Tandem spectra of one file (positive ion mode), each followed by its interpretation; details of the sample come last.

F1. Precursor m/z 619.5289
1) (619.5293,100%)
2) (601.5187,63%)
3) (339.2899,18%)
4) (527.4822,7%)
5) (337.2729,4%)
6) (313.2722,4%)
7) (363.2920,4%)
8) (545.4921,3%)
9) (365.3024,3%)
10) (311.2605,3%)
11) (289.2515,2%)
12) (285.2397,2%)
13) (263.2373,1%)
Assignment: Likely formula C39H70O5 ([M+H]+, ion C39H71O5+). Class: Glycerolipids. (p = 0.99). Elutes at 466 s.
Peak assignments: 313.2722 C19H37O3+; 337.2729 C21H37O3+; 339.2899 C21H39O3+; 527.4822 C36H63O2+ (C3H8O3 lost); 545.4921 C36H65O3+ (C3H6O2 lost); 601.5187 C39H69O4+ (H2O lost); 619.5293 C39H71O5+ precursor

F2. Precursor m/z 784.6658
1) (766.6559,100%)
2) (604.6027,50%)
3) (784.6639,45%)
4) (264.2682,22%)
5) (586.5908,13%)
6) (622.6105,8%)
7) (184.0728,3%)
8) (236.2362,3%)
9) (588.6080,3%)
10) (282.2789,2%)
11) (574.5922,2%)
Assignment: Likely formula C46H89NO8 ([M+H]+, ion C46H90NO8+). Class: Sphingolipids. (p = 1.00). Elutes at 474 s.
Peak assignments: 264.2682 C18H34N+; 586.5908 C40H76NO+; 604.6027 C40H78NO2+; 622.6105 C40H80NO3+; 766.6559 C46H88NO7+ (H2O lost); 784.6639 C46H90NO8+ precursor

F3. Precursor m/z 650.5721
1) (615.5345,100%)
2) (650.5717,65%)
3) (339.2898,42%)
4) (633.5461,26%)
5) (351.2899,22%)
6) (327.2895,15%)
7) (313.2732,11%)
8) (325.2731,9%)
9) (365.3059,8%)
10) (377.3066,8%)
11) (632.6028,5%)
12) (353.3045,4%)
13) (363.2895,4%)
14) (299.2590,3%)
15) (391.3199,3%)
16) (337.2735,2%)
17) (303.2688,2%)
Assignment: [M+NH4]+ of DG 37:3, C40H72O5 (rule-based lipid annotation). Elutes at 479 s.
Peak assignments: 313.2732 C19H37O3+; 325.2731 C20H37O3+; 327.2895 C20H39O3+; 339.2898 C21H39O3+; 351.2899 C22H39O3+; 365.3059 C23H41O3+; 377.3066 C24H41O3+; 615.5345 C40H71O4+ (H2O + NH3 lost); 633.5461 C40H73O5+ (NH3 lost); 650.5717 C40H76NO5+ precursor

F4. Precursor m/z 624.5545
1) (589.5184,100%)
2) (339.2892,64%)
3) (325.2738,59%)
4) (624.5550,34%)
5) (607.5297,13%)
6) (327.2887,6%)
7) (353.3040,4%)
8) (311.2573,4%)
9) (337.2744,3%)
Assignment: diacylglycerol; DG 17:1_18:1; C38H70O5; [M+NH4]+. Elutes at 468 s.
Peak assignments: 311.2573 C19H35O3+; 325.2738 C20H37O3+; 327.2887 C20H39O3+; 339.2892 C21H39O3+; 353.3040 C22H41O3+; 589.5184 C38H69O4+ (H2O + NH3 lost); 607.5297 C38H71O5+ (NH3 lost); 624.5550 C38H74NO5+ precursor

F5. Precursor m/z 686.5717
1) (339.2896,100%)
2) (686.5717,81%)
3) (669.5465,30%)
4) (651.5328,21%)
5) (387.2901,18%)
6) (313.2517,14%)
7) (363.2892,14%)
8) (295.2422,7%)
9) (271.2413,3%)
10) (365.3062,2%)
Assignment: [M+NH4]+ of DG 40:6, C43H72O5 (rule-based lipid annotation). Elutes at 471 s.
Peak assignments: 295.2422 C22H31+; 313.2517 C22H33O+; 339.2896 C21H39O3+; 363.2892 C23H39O3+; 387.2901 C25H39O3+; 651.5328 C43H71O4+ (H2O + NH3 lost); 669.5465 C43H73O5+ (NH3 lost); 686.5717 C43H76NO5+ precursor

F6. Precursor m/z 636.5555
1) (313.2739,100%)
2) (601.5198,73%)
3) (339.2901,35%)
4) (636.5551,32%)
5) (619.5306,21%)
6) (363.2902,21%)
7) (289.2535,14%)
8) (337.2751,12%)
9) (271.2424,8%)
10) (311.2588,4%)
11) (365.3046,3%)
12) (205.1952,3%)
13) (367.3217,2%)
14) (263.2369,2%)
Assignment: DG 36:3, C39H70O5, [M+NH4]+; diacylglycerol by its class-specific fragments. Elutes at 471 s.
Peak assignments: 271.2424 C20H31+; 289.2535 C20H33O+; 313.2739 C19H37O3+; 337.2751 C21H37O3+; 339.2901 C21H39O3+; 363.2902 C23H39O3+; 601.5198 C39H69O4+ (H2O + NH3 lost); 619.5306 C39H71O5+ (NH3 lost); 636.5551 C39H74NO5+ precursor

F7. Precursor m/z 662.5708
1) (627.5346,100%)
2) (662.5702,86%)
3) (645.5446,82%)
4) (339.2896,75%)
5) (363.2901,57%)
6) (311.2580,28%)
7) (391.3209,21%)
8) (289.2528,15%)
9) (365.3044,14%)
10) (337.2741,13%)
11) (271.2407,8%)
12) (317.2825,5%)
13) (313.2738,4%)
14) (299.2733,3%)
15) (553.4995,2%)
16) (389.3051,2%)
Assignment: [M+NH4]+ of DG 38:4, C41H72O5 (rule-based lipid annotation). Only the total of carbons and double bonds is known. Elutes at 471 s.
Peak assignments: 271.2407 C20H31+; 289.2528 C20H33O+; 311.2580 C19H35O3+; 317.2825 C22H37O+; 337.2741 C21H37O3+; 339.2896 C21H39O3+; 363.2901 C23H39O3+; 365.3044 C23H41O3+; 391.3209 C25H43O3+; 627.5346 C41H71O4+ (H2O + NH3 lost); 645.5446 C41H73O5+ (NH3 lost); 662.5702 C41H76NO5+ precursor

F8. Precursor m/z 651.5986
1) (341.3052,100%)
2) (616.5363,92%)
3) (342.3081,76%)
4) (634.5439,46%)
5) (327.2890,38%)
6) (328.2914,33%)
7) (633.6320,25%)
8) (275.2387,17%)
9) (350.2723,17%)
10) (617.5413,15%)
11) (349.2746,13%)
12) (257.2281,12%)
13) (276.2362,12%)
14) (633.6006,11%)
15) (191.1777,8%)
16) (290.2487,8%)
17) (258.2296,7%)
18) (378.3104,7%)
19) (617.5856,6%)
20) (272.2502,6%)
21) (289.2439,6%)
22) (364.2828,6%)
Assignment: Unknown. Elutes at 494 s.

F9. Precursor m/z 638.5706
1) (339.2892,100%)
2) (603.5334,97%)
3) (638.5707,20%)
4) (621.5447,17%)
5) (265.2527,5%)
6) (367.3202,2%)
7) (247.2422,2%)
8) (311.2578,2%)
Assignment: Head-group and chain ions give diacylglycerol: DG 18:1_18:1, C39H72O5, [M+NH4]+. Elutes at 478 s.
Peak assignments: 265.2527 C18H33O+; 339.2892 C21H39O3+; 603.5334 C39H71O4+ (H2O + NH3 lost); 621.5447 C39H73O5+ (NH3 lost); 638.5707 C39H76NO5+ precursor

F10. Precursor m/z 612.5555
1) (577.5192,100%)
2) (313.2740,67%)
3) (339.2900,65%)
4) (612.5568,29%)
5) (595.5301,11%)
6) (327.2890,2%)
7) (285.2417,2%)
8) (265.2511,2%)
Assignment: [M+NH4]+ of DG 16:0_18:1, C37H70O5 (rule-based lipid annotation). Chain lengths come from the fragments; sn-positions and double-bond positions are open. Elutes at 473 s.
Peak assignments: 313.2740 C19H37O3+; 339.2900 C21H39O3+; 577.5192 C37H69O4+ (H2O + NH3 lost); 595.5301 C37H71O5+ (NH3 lost); 612.5568 C37H74NO5+ precursor

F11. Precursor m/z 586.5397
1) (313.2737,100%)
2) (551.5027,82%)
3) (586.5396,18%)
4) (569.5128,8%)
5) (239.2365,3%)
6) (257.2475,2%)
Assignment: Fragments are those of a diacylglycerol. Mass fits DG 16:0_16:0, C35H68O5, as [M+NH4]+. Elutes at 470 s.
Peak assignments: 313.2737 C19H37O3+; 551.5027 C35H67O4+ (H2O + NH3 lost); 569.5128 C35H69O5+ (NH3 lost); 586.5396 C35H72NO5+ precursor

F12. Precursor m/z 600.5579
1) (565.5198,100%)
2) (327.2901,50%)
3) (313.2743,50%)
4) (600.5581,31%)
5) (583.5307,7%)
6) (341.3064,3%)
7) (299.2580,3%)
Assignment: Lipid: DG 16:0_17:0 (C36H70O5, [M+NH4]+). Elutes at 483 s.
Peak assignments: 313.2743 C19H37O3+; 327.2901 C20H39O3+; 565.5198 C36H69O4+ (H2O + NH3 lost); 583.5307 C36H71O5+ (NH3 lost); 600.5581 C36H74NO5+ precursor

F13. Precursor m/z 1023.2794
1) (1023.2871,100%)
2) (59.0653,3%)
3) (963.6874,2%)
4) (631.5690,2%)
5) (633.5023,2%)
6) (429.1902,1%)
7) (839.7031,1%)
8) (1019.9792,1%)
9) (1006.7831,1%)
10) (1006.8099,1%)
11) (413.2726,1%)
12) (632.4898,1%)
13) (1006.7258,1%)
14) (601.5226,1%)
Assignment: Unassigned. Elutes at 498 s.

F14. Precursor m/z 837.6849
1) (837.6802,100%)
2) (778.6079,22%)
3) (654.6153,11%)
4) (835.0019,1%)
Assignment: Lipid SM 42:1;O2 (C47H95N2O6P, [M+Na]+); chains and positions are not fixed. (p = 0.94). Elutes at 492 s.
Peak assignments: 778.6079 C44H86NNaO6P+ (C3H9N lost); 837.6802 C47H95N2NaO6P+ precursor

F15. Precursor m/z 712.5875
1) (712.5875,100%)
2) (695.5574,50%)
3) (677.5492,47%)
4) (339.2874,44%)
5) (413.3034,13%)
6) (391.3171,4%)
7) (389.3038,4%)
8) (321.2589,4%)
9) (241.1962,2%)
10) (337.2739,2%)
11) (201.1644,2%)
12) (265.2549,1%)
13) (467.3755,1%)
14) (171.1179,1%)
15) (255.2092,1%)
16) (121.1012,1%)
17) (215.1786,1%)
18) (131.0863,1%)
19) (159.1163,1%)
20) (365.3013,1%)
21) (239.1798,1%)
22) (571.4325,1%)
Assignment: [M+NH4]+ of DG 18:1_24:6, C45H74O5 (rule-based lipid annotation). Elutes at 474 s.
Peak assignments: 321.2589 C24H33+; 339.2874 C21H39O3+; 389.3038 C25H41O3+; 413.3034 C27H41O3+; 677.5492 C45H73O4+ (H2O + NH3 lost); 695.5574 C45H75O5+ (NH3 lost); 712.5875 C45H78NO5+ precursor

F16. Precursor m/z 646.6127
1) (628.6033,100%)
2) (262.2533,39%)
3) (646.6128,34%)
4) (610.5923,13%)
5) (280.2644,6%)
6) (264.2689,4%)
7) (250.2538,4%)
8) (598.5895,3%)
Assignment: Likely formula C42H79NO3 ([M+H]+, ion C42H80NO3+). Class: Sphingolipids. (p = 0.99). Elutes at 489 s.
Peak assignments: 262.2533 C18H32N+; 264.2689 C18H34N+; 280.2644 C18H34NO+; 610.5923 C42H76NO+ (2 H2O lost); 628.6033 C42H78NO2+ (H2O lost); 646.6128 C42H80NO3+ precursor

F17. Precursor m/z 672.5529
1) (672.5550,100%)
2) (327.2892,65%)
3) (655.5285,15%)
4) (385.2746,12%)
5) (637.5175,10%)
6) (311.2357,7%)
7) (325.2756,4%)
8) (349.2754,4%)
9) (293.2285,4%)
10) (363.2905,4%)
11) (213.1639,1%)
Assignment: DG 17:0_22:6, C42H70O5, [M+NH4]+; diacylglycerol by its class-specific fragments. Elutes at 458 s.
Peak assignments: 311.2357 C22H31O+; 327.2892 C20H39O3+; 363.2905 C23H39O3+; 385.2746 C25H37O3+; 637.5175 C42H69O4+ (H2O + NH3 lost); 655.5285 C42H71O5+ (NH3 lost); 672.5550 C42H74NO5+ precursor

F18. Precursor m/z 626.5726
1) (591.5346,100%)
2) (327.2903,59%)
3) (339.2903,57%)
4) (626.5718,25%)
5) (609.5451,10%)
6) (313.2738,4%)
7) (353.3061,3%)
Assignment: Level 3: DG 17:0_18:1 | C38H72O5 | [M+NH4]+. Elutes at 488 s.
Peak assignments: 327.2903 C20H39O3+; 339.2903 C21H39O3+; 591.5346 C38H71O4+ (H2O + NH3 lost); 609.5451 C38H73O5+ (NH3 lost); 626.5718 C38H76NO5+ precursor

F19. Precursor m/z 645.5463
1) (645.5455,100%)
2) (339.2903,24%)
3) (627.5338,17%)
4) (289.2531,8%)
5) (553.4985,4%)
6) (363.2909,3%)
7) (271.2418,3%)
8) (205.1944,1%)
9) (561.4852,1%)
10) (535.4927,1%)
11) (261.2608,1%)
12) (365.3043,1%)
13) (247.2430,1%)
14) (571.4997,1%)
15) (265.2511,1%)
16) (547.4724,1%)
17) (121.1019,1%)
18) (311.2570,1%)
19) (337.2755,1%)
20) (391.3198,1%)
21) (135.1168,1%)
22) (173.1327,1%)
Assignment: Likely formula C41H72O5 ([M+H]+, ion C41H73O5+). Class: Glycerolipids. (p = 1.00). Elutes at 477 s.
Peak assignments: 205.1944 C15H25+; 271.2418 C20H31+; 289.2531 C20H33O+; 339.2903 C21H39O3+; 363.2909 C23H39O3+; 553.4985 C38H65O2+ (C3H8O3 lost); 627.5338 C41H71O4+ (H2O lost); 645.5455 C41H73O5+ precursor

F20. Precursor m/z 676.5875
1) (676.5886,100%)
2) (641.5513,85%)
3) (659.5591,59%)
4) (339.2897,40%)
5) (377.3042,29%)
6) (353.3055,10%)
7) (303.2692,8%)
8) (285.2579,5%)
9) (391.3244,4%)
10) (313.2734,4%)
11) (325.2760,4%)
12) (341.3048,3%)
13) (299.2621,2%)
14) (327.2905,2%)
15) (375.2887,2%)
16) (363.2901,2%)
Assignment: diacylglycerol; DG 18:1_21:3; C42H74O5; [M+NH4]+. Elutes at 489 s.
Peak assignments: 285.2579 C21H33+; 303.2692 C21H35O+; 313.2734 C19H37O3+; 339.2897 C21H39O3+; 353.3055 C22H41O3+; 377.3042 C24H41O3+; 641.5513 C42H73O4+ (H2O + NH3 lost); 659.5591 C42H75O5+ (NH3 lost); 676.5886 C42H78NO5+ precursor

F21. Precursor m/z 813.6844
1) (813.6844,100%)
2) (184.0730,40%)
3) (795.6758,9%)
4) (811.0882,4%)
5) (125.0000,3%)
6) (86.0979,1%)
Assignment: sphingomyelin; SM 42:2;O2; C47H93N2O6P; [M+H]+. Sum composition; the individual chains are not resolved. Elutes at 461 s.
Peak assignments: 125.0000 C2H6O4P+; 184.0730 C5H15NO4P+; 795.6758 C47H92N2O5P+ (H2O lost); 813.6844 C47H94N2O6P+ precursor

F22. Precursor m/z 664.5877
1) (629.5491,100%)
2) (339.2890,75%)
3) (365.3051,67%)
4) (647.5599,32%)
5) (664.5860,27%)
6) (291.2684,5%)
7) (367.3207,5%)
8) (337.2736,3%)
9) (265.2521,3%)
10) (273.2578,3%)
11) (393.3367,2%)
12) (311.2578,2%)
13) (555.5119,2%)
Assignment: DG 18:1_20:2, C41H74O5, [M+NH4]+; diacylglycerol by its class-specific fragments. Chain lengths come from the fragments; sn-positions and double-bond positions are open. Elutes at 489 s.
Peak assignments: 291.2684 C20H35O+; 339.2890 C21H39O3+; 365.3051 C23H41O3+; 367.3207 C23H43O3+; 629.5491 C41H73O4+ (H2O + NH3 lost); 647.5599 C41H75O5+ (NH3 lost); 664.5860 C41H78NO5+ precursor

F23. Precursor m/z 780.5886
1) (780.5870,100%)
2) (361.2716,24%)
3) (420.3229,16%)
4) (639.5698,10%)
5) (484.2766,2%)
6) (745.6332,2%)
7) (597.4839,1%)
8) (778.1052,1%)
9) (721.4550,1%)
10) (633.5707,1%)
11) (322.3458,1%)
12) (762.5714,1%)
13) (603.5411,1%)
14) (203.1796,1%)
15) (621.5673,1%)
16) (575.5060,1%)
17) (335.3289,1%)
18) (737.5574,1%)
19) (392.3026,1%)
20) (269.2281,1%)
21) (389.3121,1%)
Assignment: Likely formula C45H82NO7P ([M+H]+, ion C45H83NO7P+). Class: Glycerophospholipids. (p = 0.98). Elutes at 469 s.
Peak assignments: 322.3458 C22H44N+; 361.2716 C23H37O3+; 420.3229 C22H47NO4P+; 639.5698 C43H75O3+; 780.5870 C45H83NO7P+ precursor

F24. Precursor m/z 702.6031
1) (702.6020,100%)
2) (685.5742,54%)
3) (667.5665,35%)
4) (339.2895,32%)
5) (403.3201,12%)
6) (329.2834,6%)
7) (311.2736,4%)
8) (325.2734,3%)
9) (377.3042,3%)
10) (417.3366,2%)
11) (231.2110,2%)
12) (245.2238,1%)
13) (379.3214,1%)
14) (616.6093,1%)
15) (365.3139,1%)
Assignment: Head-group and chain ions give diacylglycerol: DG 18:1_23:4, C44H76O5, [M+NH4]+. Elutes at 497 s.
Peak assignments: 311.2736 C23H35+; 325.2734 C20H37O3+; 329.2834 C23H37O+; 339.2895 C21H39O3+; 377.3042 C24H41O3+; 403.3201 C26H43O3+; 667.5665 C44H75O4+ (H2O + NH3 lost); 685.5742 C44H77O5+ (NH3 lost); 702.6020 C44H80NO5+ precursor

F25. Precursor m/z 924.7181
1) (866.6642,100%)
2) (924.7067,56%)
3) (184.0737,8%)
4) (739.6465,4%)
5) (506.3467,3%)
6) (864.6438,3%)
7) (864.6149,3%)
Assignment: No confident match or formula. Elutes at 467 s.

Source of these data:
Run type: pooled QC
Method: positive mode QTOF lipidomics
Data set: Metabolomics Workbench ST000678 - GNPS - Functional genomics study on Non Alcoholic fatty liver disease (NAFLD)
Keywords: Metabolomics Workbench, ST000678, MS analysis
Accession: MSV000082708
